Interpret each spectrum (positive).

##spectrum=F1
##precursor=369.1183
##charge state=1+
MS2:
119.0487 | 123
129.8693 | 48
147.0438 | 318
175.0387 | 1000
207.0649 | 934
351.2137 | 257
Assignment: The ion is C17H21O9+. Class: Cinnamic acids and derivatives. Confidence 1.00. Observed at 638 s.

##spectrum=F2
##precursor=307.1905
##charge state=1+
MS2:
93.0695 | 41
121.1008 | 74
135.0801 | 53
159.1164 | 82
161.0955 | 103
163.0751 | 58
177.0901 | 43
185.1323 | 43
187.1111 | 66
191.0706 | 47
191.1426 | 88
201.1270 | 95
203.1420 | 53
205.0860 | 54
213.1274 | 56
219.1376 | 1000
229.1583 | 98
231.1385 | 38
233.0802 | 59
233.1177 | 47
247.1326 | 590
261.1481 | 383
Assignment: The ion is C18H27O4+. Confidence 0.96. Observed at 639 s.

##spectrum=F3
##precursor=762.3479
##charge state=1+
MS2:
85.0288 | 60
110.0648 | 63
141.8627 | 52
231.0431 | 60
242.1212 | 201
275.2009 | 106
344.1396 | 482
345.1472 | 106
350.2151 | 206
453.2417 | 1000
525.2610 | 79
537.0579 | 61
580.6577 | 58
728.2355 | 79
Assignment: Not annotated. Observed at 640 s.

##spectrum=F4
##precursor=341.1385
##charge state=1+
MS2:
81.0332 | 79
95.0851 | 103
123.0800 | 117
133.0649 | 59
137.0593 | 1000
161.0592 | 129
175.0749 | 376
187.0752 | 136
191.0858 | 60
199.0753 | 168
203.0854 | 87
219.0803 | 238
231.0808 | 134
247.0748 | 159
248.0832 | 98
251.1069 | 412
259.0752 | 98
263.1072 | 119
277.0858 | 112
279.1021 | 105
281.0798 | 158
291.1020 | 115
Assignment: Fragment formulas: 219.0803 C16H11O+, 175.0749 C11H11O2+, 137.0593 C8H9O2+. The ion is C20H21O5+. Confidence 1.00. Observed at 641 s.
Chance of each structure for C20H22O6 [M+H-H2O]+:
Dehydrodiconiferyl alcohol, COc1cc(C2Oc3c(OC)cc(C=CCO)cc3C2CO)ccc1O: 9%
COc1cc(C2Oc3cc(C=CCO)cc(OC)c3C2CO)ccc1O: 3%
something else: 88%

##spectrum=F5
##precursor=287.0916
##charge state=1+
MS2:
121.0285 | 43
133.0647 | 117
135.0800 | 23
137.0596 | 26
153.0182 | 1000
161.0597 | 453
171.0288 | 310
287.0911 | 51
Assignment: Assigned ions: 171.0288 C7H7O5+, 161.0597 C10H9O2+, 153.0182 C7H5O4+, 133.0647 C9H9O+, 121.0285 C7H5O2+. The ion is C16H15O5+. Class: Flavonoids. Confidence 1.00. Observed at 642 s.

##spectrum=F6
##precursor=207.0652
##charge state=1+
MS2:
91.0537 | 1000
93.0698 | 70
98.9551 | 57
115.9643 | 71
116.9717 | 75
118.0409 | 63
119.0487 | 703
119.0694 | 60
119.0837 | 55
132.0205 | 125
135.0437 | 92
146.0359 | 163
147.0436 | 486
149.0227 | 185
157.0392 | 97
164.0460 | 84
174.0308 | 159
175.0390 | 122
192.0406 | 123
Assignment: The ion is C11H11O4+. Class: Cinnamic acids and derivatives. Confidence 1.00. Observed at 642 s.

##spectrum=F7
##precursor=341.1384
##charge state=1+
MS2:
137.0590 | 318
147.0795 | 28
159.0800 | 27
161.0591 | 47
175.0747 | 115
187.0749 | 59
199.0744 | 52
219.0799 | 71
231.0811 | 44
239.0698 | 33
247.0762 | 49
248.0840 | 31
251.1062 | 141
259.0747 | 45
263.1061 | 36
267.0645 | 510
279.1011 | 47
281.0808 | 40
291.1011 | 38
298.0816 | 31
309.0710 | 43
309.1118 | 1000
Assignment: Fragment formulas: 309.1118 C19H17O4+, 267.0645 C16H11O4+. The ion is C20H21O5+. Confidence 1.00. Observed at 645 s.

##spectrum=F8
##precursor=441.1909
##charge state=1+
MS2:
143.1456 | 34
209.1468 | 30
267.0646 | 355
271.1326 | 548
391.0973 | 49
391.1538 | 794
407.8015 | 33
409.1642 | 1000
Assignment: Fragment formulas: 409.1642 C24H25O6+, 391.1538 C24H23O5+, 271.1326 C17H19O3+. Ion C25H29O7+, likely [M+H]+ of C25H28O7; structure open. Confidence 0.90. Observed at 647 s.

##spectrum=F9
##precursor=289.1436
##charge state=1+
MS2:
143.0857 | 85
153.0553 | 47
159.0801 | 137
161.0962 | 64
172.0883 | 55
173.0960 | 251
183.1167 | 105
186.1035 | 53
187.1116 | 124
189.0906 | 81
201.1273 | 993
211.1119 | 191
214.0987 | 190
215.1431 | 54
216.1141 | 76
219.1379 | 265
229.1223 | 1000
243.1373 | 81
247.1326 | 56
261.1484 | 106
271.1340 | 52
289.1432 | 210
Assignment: Peaks explained: 229.1223 C15H17O2+, 201.1273 C14H17O+. The ion is C17H21O4+. Confidence 1.00. Observed at 648 s.

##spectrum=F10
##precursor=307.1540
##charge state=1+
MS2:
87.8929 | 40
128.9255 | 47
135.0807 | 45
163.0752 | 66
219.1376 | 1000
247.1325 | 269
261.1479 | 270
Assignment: Peaks explained: 261.1479 C16H21O3+, 247.1325 C15H19O3+, 219.1376 C14H19O2+, 163.0752 C10H11O2+, 135.0807 C9H11O+. Ion C17H23O5+, likely [M+H]+ of C17H22O5; structure open. Confidence 0.84. Observed at 649 s.

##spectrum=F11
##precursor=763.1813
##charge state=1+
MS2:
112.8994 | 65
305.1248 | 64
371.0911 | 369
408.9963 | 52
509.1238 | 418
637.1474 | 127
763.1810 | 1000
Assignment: Unknown. Observed at 651 s.

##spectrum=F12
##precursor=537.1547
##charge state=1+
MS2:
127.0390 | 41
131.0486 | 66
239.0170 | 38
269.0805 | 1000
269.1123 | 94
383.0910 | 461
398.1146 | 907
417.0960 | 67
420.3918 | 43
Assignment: No annotation. Observed at 653 s.

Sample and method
Organism or sample type: Sorghum bicolor
Acquired on: Orbitrap Fusion
Preparation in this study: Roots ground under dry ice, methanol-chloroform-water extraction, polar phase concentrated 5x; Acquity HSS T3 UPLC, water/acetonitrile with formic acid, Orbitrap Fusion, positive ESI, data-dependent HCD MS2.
Material: root
Method: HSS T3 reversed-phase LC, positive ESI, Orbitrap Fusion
Strain: accession PI56
Dataset: Sorghum Root Metabolomics
Tags: Sorghum, root, plant
